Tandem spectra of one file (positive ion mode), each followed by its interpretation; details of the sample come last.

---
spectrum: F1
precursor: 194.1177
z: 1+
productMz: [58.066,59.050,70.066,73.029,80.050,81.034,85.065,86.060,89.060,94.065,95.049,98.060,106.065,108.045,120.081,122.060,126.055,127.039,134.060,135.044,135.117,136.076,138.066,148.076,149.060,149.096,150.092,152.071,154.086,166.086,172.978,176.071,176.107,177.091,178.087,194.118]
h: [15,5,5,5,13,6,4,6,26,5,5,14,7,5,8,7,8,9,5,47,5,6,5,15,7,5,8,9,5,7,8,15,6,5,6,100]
Composition C11H16NO2+; not identified further. tR 66 s.
Annotated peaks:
- 58.066 C3H8N+
- 59.050 C3H7O+
- 70.066 C4H8N+
- 73.029 C3H5O2+
- 80.050 C5H6N+
- 81.034 C5H5O+
- 85.065 C5H9O+
- 86.060 C4H8NO+
- 94.065 C6H8N+
- 95.049 C6H7O+ loss of C5H9NO
- 98.060 C5H8NO+ loss of C6H8O
- 106.065 C7H8N+ loss of C4H8O2
- 108.045 C6H6NO+ loss of C5H10O
- 120.081 C8H10N+ loss of C3H6O2
- 122.060 C7H8NO+ loss of C4H8O
- 126.055 C6H8NO2+ loss of C5H8
- 134.060 C8H8NO+ loss of C3H8O
- 135.044 C8H7O2+ loss of C3H9N
- 135.117 C10H15+ loss of CHNO2
- 136.076 C8H10NO+ loss of C3H6O
- 148.076 C9H10NO+ loss of C2H6O
- 149.060 C9H9O2+ loss of C2H7N
- 149.096 C10H13O+ loss of CH3NO
- 150.092 C9H12NO+ loss of C2H4O
- 152.071 C8H10NO2+ loss of C3H6
- 154.086 C8H12NO2+ loss of C3H4
- 166.086 C9H12NO2+ loss of C2H4
- 176.107 C11H14NO+ loss of H2O
- 177.091 C11H13O2+ loss of NH3
- 178.087 C10H12NO2+ loss of CH4
- 194.118 C11H16NO2+ precursor

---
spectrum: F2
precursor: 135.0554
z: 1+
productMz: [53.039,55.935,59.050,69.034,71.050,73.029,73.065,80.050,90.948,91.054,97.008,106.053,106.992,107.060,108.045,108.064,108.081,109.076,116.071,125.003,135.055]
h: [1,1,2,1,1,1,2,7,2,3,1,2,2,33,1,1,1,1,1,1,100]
Composition C7H7N2O+; not identified further. tR 69 s.
Annotated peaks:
- 80.050 C5H6N+ loss of C2HNO
- 107.060 C6H7N2+ loss of CO
- 108.045 C6H6NO+ loss of HCN
- 135.055 C7H7N2O+ precursor

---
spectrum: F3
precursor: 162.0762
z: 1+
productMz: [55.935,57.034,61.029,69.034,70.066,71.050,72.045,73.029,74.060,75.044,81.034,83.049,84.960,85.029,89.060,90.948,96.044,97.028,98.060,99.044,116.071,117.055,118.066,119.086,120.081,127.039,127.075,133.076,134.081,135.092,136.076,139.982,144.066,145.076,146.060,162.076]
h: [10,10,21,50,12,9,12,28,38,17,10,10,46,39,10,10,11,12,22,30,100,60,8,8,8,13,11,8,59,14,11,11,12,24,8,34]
Composition C6H12NO4+; not identified further. tR 71 s.
Annotated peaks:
- 57.034 C3H5O+
- 61.029 C2H5O2+
- 69.034 C4H5O+ loss of C2H7NO3
- 70.066 C4H8N+ loss of C2H4O4
- 71.050 C4H7O+ loss of C2H5NO3
- 72.045 C3H6NO+ loss of C3H6O3
- 73.029 C3H5O2+ loss of C3H7NO2
- 74.060 C3H8NO+ loss of C3H4O3
- 75.044 C3H7O2+ loss of C3H5NO2
- 81.034 C5H5O+ loss of CH7NO3
- 83.049 C5H7O+ loss of CH5NO3
- 85.029 C4H5O2+ loss of C2H7NO2
- 89.060 C4H9O2+ loss of C2H3NO2
- 96.044 C5H6NO+ loss of CH6O3
- 97.028 C5H5O2+ loss of CH7NO2
- 98.060 C5H8NO+ loss of CH2O2 + H2O
- 99.044 C5H7O2+ loss of CH5NO2
- 116.071 C5H10NO2+ loss of CH2O2
- 117.055 C5H9O3+ loss of CH3NO
- 127.039 C6H7O3+ loss of H2O + NH3
- 134.081 C5H12NO3+ loss of CO
- 144.066 C6H10NO3+ loss of H2O
- 162.076 C6H12NO4+ precursor

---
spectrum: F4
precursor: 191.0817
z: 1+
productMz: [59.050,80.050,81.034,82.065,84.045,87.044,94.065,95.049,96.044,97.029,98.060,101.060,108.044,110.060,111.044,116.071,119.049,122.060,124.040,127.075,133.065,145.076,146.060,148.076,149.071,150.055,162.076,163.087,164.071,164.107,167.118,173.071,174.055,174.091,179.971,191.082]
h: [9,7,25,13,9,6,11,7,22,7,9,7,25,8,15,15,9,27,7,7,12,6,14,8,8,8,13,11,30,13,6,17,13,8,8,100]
Composition C10H11N2O2+; not identified further. tR 73 s.
Annotated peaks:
- 59.050 C3H7O+
- 80.050 C5H6N+
- 81.034 C5H5O+
- 82.065 C5H8N+
- 84.045 C4H6NO+
- 87.044 C4H7O2+
- 94.065 C6H8N+ loss of C4H3NO2
- 95.049 C6H7O+ loss of C4H4N2O
- 96.044 C5H6NO+ loss of C5H5NO
- 97.029 C5H5O2+ loss of C5H6N2
- 98.060 C5H8NO+ loss of C5H3NO
- 108.044 C6H6NO+ loss of C4H5NO
- 110.060 C6H8NO+ loss of C4H3NO
- 111.044 C6H7O2+ loss of C4H4N2
- 119.049 C8H7O+ loss of C2H4N2O
- 122.060 C7H8NO+ loss of C3H3NO
- 124.040 C6H6NO2+ loss of C4H5N
- 133.065 C9H9O+ loss of CH2N2O
- 145.076 C9H9N2+ loss of CH2O2
- 146.060 C9H8NO+ loss of CH3NO
- 148.076 C9H10NO+ loss of HNCO
- 149.071 C8H9N2O+ loss of C2H2O
- 150.055 C8H8NO2+ loss of C2H3N
- 163.087 C9H11N2O+ loss of CO
- 164.071 C9H10NO2+ loss of HCN
- 173.071 C10H9N2O+ loss of H2O
- 174.055 C10H8NO2+ loss of NH3
- 191.082 C10H11N2O2+ precursor

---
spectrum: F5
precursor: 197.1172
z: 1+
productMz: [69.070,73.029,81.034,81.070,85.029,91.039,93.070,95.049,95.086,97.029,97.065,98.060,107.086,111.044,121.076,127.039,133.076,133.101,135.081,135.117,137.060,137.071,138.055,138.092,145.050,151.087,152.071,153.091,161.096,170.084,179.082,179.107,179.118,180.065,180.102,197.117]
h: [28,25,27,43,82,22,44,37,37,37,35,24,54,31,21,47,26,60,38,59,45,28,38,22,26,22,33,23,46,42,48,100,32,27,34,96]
Level 4: C11H17O3+. tR 76 s.
Annotated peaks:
- 69.070 C5H9+
- 73.029 C3H5O2+
- 81.034 C5H5O+
- 81.070 C6H9+
- 85.029 C4H5O2+
- 91.039 C3H7O3+
- 93.070 C7H9+
- 95.049 C6H7O+
- 95.086 C7H11+
- 97.029 C5H5O2+
- 97.065 C6H9O+
- 107.086 C8H11+ loss of C3H6O3
- 111.044 C6H7O2+ loss of C5H10O
- 127.039 C6H7O3+ loss of C5H10
- 133.101 C10H13+ loss of CH2O2 + H2O
- 135.081 C9H11O+ loss of C2H6O2
- 135.117 C10H15+ loss of CH2O3
- 137.060 C8H9O2+ loss of C3H8O
- 153.091 C9H13O2+ loss of C2H4O
- 161.096 C11H13O+ loss of 2 H2O
- 179.107 C11H15O2+ loss of H2O
- 197.117 C11H17O3+ precursor

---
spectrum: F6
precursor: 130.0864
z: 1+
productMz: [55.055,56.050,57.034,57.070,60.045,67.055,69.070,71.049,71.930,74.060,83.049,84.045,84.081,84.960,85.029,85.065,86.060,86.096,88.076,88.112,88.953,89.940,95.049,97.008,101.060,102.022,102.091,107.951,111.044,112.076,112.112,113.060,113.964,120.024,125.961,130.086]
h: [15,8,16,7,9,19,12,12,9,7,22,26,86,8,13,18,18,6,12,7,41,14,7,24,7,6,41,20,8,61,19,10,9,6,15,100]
Likely formula C6H11NO2 ([M+H]+, ion C6H12NO2+). tR 85 s.
Annotated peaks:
- 55.055 C4H7+ loss of C2H5NO2
- 56.050 C3H6N+ loss of C3H6O2
- 57.034 C3H5O+ loss of C3H7NO
- 57.070 C4H9+ loss of C2H3NO2
- 60.045 C2H6NO+ loss of C4H6O
- 67.055 C5H7+ loss of CH5NO2
- 69.070 C5H9+ loss of CH3NO2
- 71.049 C4H7O+ loss of C2H5NO
- 74.060 C3H8NO+ loss of C3H4O
- 83.049 C5H7O+ loss of CH5NO
- 84.045 C4H6NO+ loss of C2H6O
- 84.081 C5H10N+ loss of CH2O2
- 85.029 C4H5O2+ loss of C2H7N
- 85.065 C5H9O+ loss of CH3NO
- 86.060 C4H8NO+ loss of C2H4O
- 86.096 C5H12N+ loss of CO2
- 88.076 C4H10NO+ loss of C2H2O
- 95.049 C6H7O+ loss of H2O + NH3
- 101.060 C5H9O2+ loss of CH3N
- 102.091 C5H12NO+ loss of CO
- 112.076 C6H10NO+ loss of H2O
- 113.060 C6H9O2+ loss of NH3
- 130.086 C6H12NO2+ precursor

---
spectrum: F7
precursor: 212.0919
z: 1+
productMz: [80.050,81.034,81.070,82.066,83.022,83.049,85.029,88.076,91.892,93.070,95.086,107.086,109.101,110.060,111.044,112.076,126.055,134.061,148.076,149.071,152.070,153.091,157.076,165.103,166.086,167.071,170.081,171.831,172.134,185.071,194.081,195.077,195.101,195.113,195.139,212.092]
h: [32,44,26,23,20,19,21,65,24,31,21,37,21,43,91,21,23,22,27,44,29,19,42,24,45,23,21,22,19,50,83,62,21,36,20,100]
Unassigned. tR 85 s.

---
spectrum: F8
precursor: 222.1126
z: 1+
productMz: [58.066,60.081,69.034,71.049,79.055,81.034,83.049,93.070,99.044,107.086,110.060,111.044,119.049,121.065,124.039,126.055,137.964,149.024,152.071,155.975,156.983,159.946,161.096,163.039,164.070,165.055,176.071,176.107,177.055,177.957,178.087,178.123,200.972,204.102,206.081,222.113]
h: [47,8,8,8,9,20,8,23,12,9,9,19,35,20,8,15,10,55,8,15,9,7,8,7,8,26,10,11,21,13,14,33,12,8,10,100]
Likely formula C12H15NO3 ([M+H]+, ion C12H16NO3+). tR 89 s.
Annotated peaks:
- 58.066 C3H8N+
- 60.081 C3H10N+
- 69.034 C4H5O+
- 71.049 C4H7O+
- 79.055 C6H7+
- 81.034 C5H5O+
- 83.049 C5H7O+
- 93.070 C7H9+
- 99.044 C5H7O2+
- 107.086 C8H11+
- 110.060 C6H8NO+
- 111.044 C6H7O2+
- 119.049 C8H7O+
- 121.065 C8H9O+
- 124.039 C6H6NO2+ loss of C6H10O
- 126.055 C6H8NO2+ loss of C6H8O
- 149.024 C8H5O3+ loss of C4H11N
- 152.071 C8H10NO2+ loss of C4H6O
- 161.096 C11H13O+ loss of CH3NO2
- 163.039 C9H7O3+ loss of C3H9N
- 164.070 C9H10NO2+ loss of C3H6O
- 165.055 C9H9O3+ loss of C3H7N
- 176.071 C10H10NO2+ loss of C2H6O
- 176.107 C11H14NO+ loss of CH2O2
- 177.055 C10H9O3+ loss of C2H7N
- 178.087 C10H12NO2+ loss of C2H4O
- 178.123 C11H16NO+ loss of CO2
- 204.102 C12H14NO2+ loss of H2O
- 206.081 C11H12NO3+ loss of CH4
- 222.113 C12H16NO3+ precursor

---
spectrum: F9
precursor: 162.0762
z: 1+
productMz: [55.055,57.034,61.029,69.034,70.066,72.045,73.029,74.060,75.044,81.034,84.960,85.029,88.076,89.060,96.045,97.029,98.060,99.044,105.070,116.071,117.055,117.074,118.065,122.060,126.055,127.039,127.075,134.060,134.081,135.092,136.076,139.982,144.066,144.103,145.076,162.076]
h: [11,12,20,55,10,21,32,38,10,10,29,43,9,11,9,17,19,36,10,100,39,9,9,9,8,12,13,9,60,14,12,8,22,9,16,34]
Composition C6H12NO4+; not identified further. tR 102 s.
Annotated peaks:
- 55.055 C4H7+
- 57.034 C3H5O+
- 61.029 C2H5O2+
- 69.034 C4H5O+ loss of C2H7NO3
- 70.066 C4H8N+ loss of C2H4O4
- 72.045 C3H6NO+ loss of C3H6O3
- 73.029 C3H5O2+ loss of C3H7NO2
- 74.060 C3H8NO+ loss of C3H4O3
- 75.044 C3H7O2+ loss of C3H5NO2
- 81.034 C5H5O+ loss of CH7NO3
- 85.029 C4H5O2+ loss of C2H7NO2
- 88.076 C4H10NO+ loss of C2H2O3
- 89.060 C4H9O2+ loss of C2H3NO2
- 96.045 C5H6NO+ loss of CH6O3
- 97.029 C5H5O2+ loss of CH7NO2
- 98.060 C5H8NO+ loss of CH2O2 + H2O
- 99.044 C5H7O2+ loss of CH5NO2
- 116.071 C5H10NO2+ loss of CH2O2
- 117.055 C5H9O3+ loss of CH3NO
- 126.055 C6H8NO2+ loss of 2 H2O
- 127.039 C6H7O3+ loss of H2O + NH3
- 134.081 C5H12NO3+ loss of CO
- 144.066 C6H10NO3+ loss of H2O
- 162.076 C6H12NO4+ precursor

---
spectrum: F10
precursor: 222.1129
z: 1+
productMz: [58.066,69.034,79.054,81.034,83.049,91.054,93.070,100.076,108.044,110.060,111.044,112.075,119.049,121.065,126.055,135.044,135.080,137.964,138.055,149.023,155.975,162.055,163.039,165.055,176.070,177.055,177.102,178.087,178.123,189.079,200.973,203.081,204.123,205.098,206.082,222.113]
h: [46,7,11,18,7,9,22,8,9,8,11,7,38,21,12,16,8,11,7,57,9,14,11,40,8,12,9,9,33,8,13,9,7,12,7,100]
Composition C12H16NO3+; not identified further. tR 113 s.
Annotated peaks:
- 58.066 C3H8N+
- 69.034 C4H5O+
- 79.054 C6H7+
- 81.034 C5H5O+
- 83.049 C5H7O+
- 91.054 C7H7+
- 93.070 C7H9+
- 100.076 C5H10NO+
- 108.044 C6H6NO+
- 110.060 C6H8NO+
- 111.044 C6H7O2+
- 112.075 C6H10NO+
- 119.049 C8H7O+
- 121.065 C8H9O+
- 126.055 C6H8NO2+ loss of C6H8O
- 135.044 C8H7O2+ loss of C4H9NO
- 135.080 C9H11O+ loss of C3H5NO2
- 138.055 C7H8NO2+ loss of C5H8O
- 149.023 C8H5O3+ loss of C4H11N
- 162.055 C9H8NO2+ loss of C3H8O
- 163.039 C9H7O3+ loss of C3H9N
- 165.055 C9H9O3+ loss of C3H7N
- 176.070 C10H10NO2+ loss of C2H6O
- 177.055 C10H9O3+ loss of C2H7N
- 178.087 C10H12NO2+ loss of C2H4O
- 178.123 C11H16NO+ loss of CO2
- 189.079 C11H11NO2+•
- 206.082 C11H12NO3+ loss of CH4
- 222.113 C12H16NO3+ precursor

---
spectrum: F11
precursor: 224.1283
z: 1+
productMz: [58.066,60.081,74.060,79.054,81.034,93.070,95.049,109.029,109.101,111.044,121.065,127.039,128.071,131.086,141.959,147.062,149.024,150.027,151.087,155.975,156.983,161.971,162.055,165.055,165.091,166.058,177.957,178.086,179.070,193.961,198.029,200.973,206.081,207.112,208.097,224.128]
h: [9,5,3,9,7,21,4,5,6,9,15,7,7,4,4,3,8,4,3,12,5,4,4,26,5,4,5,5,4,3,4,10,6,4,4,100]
Composition C12H18NO3+; not identified further. tR 123 s.
Annotated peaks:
- 58.066 C3H8N+
- 60.081 C3H10N+
- 74.060 C3H8NO+
- 79.054 C6H7+
- 81.034 C5H5O+
- 93.070 C7H9+
- 95.049 C6H7O+
- 109.029 C6H5O2+
- 109.101 C8H13+
- 111.044 C6H7O2+
- 121.065 C8H9O+
- 127.039 C6H7O3+ loss of C6H11N
- 128.071 C6H10NO2+ loss of C6H8O
- 131.086 C10H11+ loss of C2H7NO3
- 162.055 C9H8NO2+ loss of C3H10O
- 165.055 C9H9O3+ loss of C3H9N
- 165.091 C10H13O2+ loss of C2H5NO
- 178.086 C10H12NO2+ loss of C2H6O
- 179.070 C10H11O3+ loss of C2H7N
- 208.097 C11H14NO3+ loss of CH4
- 224.128 C12H18NO3+ precursor

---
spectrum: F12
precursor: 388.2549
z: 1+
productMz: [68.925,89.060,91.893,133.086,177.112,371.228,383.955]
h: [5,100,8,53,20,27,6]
[M+NH4]+ of C16H34O9: Octaethylene glycol, OCCOCCOCCOCCOCCOCCOCCOCCO, or an isomer much like it. Likely class: Organooxygen compounds. tR 131 s.
Annotated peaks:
- 89.060 C4H9O2+
- 133.086 C6H13O3+
- 177.112 C8H17O4+
- 371.228 C16H35O9+ loss of NH3
Structure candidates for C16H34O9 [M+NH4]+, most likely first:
- Octaethylene glycol, OCCOCCOCCOCCOCCOCCOCCOCCO, p=47%
- none of these, p=53%

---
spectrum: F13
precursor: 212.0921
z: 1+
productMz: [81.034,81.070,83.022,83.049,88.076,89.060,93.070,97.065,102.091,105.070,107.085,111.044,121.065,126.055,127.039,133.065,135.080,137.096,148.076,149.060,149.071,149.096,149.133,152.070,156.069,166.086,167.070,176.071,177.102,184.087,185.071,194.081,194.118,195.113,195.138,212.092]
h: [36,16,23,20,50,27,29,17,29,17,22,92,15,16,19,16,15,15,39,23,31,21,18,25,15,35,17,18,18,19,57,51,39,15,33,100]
Composition C10H14NO4+; not identified further. tR 138 s.
Annotated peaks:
- 81.034 C5H5O+
- 81.070 C6H9+
- 83.049 C5H7O+
- 88.076 C4H10NO+
- 89.060 C4H9O2+
- 93.070 C7H9+
- 97.065 C6H9O+
- 105.070 C8H9+
- 107.085 C8H11+
- 111.044 C6H7O2+
- 121.065 C8H9O+ loss of C2H5NO3
- 126.055 C6H8NO2+ loss of C4H6O2
- 127.039 C6H7O3+ loss of C4H7NO
- 133.065 C9H9O+ loss of CH5NO3
- 135.080 C9H11O+ loss of CH3NO3
- 137.096 C9H13O+ loss of CHNO3
- 148.076 C9H10NO+ loss of CH2O2 + H2O
- 149.060 C9H9O2+ loss of CH5NO2
- 152.070 C8H10NO2+ loss of C2H4O2
- 166.086 C9H12NO2+ loss of CH2O2
- 167.070 C9H11O3+ loss of CH3NO
- 176.071 C10H10NO2+ loss of 2 H2O
- 194.081 C10H12NO3+ loss of H2O
- 212.092 C10H14NO4+ precursor
Structure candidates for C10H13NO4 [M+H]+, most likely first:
- 4-[2-formyl-5-(hydroxymethyl)pyrrol-1-yl]butanoic acid, O=Cc1ccc(CO)n1CCCC(=O)O, p=8%
- 2-pyrrol-1-ylhexanedioic acid, O=C(O)CCCC(C(=O)O)n1cccc1, p=5%
- none of these, p=87%

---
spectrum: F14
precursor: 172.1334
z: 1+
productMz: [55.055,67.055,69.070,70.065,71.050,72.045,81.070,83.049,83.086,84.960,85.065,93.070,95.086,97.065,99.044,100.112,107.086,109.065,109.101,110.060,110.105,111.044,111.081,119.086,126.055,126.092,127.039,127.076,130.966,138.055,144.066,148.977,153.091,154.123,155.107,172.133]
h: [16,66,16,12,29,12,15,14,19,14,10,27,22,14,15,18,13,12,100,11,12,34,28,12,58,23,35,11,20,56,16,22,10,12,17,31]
Composition C9H18NO2+; not identified further. tR 144 s.
Annotated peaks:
- 55.055 C4H7+
- 67.055 C5H7+
- 69.070 C5H9+
- 70.065 C4H8N+
- 71.050 C4H7O+
- 72.045 C3H6NO+
- 81.070 C6H9+ loss of C3H9NO2
- 83.049 C5H7O+ loss of C4H11NO
- 83.086 C6H11+ loss of C3H7NO2
- 85.065 C5H9O+ loss of C4H9NO
- 93.070 C7H9+ loss of C2H9NO2
- 95.086 C7H11+ loss of C2H7NO2
- 97.065 C6H9O+ loss of C3H9NO
- 99.044 C5H7O2+ loss of C4H11N
- 100.112 C6H14N+ loss of C3H4O2
- 107.086 C8H11+ loss of CH7NO2
- 109.065 C7H9O+ loss of C2H9NO
- 109.101 C8H13+ loss of CH5NO2
- 110.060 C6H8NO+ loss of C3H10O
- 111.081 C7H11O+ loss of C2H7NO
- 119.086 C9H11+ loss of 2 H2O + NH3
- 126.092 C7H12NO+ loss of C2H6O
- 127.076 C7H11O2+ loss of C2H7N
- 154.123 C9H16NO+ loss of H2O
- 155.107 C9H15O2+ loss of NH3
- 172.133 C9H18NO2+ precursor
Structure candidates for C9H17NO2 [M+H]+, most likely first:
- gabapentin, NCC1(CC(=O)O)CCCCC1, p=14%
- none of these, p=86%

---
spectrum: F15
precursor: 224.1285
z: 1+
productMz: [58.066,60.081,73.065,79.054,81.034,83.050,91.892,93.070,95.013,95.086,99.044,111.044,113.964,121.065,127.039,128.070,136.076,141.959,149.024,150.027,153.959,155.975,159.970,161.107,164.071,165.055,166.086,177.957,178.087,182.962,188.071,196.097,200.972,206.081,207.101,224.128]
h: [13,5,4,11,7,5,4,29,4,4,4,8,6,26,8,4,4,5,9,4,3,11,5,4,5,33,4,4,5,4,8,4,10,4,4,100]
Composition C12H18NO3+; not identified further. tR 148 s.
Annotated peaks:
- 58.066 C3H8N+
- 60.081 C3H10N+
- 73.065 C4H9O+
- 79.054 C6H7+
- 81.034 C5H5O+
- 83.050 C5H7O+
- 93.070 C7H9+
- 95.013 C5H3O2+
- 95.086 C7H11+
- 99.044 C5H7O2+
- 111.044 C6H7O2+
- 121.065 C8H9O+
- 127.039 C6H7O3+ loss of C6H11N
- 128.070 C6H10NO2+ loss of C6H8O
- 136.076 C8H10NO+ loss of C4H8O2
- 164.071 C9H10NO2+ loss of C3H8O
- 165.055 C9H9O3+ loss of C3H9N
- 166.086 C9H12NO2+ loss of C3H6O
- 178.087 C10H12NO2+ loss of C2H6O
- 196.097 C10H14NO3+ loss of C2H4
- 207.101 C12H15O3+ loss of NH3
- 224.128 C12H18NO3+ precursor

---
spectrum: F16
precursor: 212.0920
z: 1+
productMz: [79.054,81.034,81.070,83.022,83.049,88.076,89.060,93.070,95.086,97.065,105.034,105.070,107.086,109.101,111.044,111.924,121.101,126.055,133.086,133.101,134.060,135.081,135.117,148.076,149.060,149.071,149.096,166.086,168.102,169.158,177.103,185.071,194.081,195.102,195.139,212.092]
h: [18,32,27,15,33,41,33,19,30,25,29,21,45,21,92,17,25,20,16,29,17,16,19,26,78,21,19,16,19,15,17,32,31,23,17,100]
Likely formula C10H13NO4 ([M+H]+, ion C10H14NO4+). tR 182 s.
Annotated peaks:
- 79.054 C6H7+
- 81.034 C5H5O+
- 81.070 C6H9+
- 83.049 C5H7O+
- 88.076 C4H10NO+
- 89.060 C4H9O2+
- 93.070 C7H9+
- 95.086 C7H11+
- 97.065 C6H9O+
- 105.034 C7H5O+
- 105.070 C8H9+
- 107.086 C8H11+
- 109.101 C8H13+
- 111.044 C6H7O2+
- 121.101 C9H13+ loss of CHNO4
- 126.055 C6H8NO2+ loss of C4H6O2
- 134.060 C8H8NO+ loss of C2H6O3
- 135.081 C9H11O+ loss of CH3NO3
- 148.076 C9H10NO+ loss of CH2O2 + H2O
- 149.060 C9H9O2+ loss of CH5NO2
- 166.086 C9H12NO2+ loss of CH2O2
- 168.102 C9H14NO2+ loss of CO2
- 194.081 C10H12NO3+ loss of H2O
- 212.092 C10H14NO4+ precursor
Structure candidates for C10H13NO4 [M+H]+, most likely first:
- methyldopa, CC(N)(Cc1ccc(O)c(O)c1)C(=O)O, p=12%
- none of these, p=88%

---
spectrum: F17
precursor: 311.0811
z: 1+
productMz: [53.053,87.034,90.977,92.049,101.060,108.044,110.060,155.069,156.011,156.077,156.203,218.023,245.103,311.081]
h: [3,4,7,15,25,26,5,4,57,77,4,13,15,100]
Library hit: Sulfadimethoxine; C12H14N4O4S; [M+H]+; COc1cc(NS(=O)(=O)c2ccc(N)cc2)nc(OC)n1. Could also be Sulfadoxine (COc1ncnc(NS(=O)(=O)c2ccc(N)cc2)c1OC). tR 192 s.
Annotated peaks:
- 92.049 C6H6N+
- 108.044 C6H6NO+
- 110.060 C6H8NO+
- 156.011 C6H6NO2S+
- 156.077 C6H10N3O2+
- 218.023 C6H8N3O4S+ loss of C6H7N
- 245.103 C12H13N4O2+ loss of H2O2S
- 311.081 C12H15N4O4S+ precursor

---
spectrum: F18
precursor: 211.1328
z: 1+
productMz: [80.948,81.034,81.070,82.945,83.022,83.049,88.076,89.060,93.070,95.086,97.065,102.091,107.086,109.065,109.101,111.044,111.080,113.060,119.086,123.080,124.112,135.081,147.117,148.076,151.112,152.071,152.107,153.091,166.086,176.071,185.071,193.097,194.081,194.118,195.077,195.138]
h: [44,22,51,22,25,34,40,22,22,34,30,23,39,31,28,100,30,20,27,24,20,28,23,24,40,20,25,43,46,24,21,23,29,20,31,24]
Composition C12H19O3+; not identified further. tR 197 s.
Annotated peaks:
- 81.034 C5H5O+
- 81.070 C6H9+
- 83.049 C5H7O+
- 93.070 C7H9+
- 95.086 C7H11+
- 97.065 C6H9O+
- 107.086 C8H11+
- 109.065 C7H9O+
- 109.101 C8H13+
- 111.044 C6H7O2+
- 111.080 C7H11O+
- 113.060 C6H9O2+ loss of C6H10O
- 119.086 C9H11+ loss of C3H8O3
- 123.080 C8H11O+ loss of C4H8O2
- 135.081 C9H11O+ loss of C3H8O2
- 147.117 C11H15+ loss of CH2O2 + H2O
- 151.112 C10H15O+ loss of C2H4O2
- 153.091 C9H13O2+ loss of C3H6O

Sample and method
MS platform: Q Exactive
Sample: method: no injection blank; run type: blank
MassIVE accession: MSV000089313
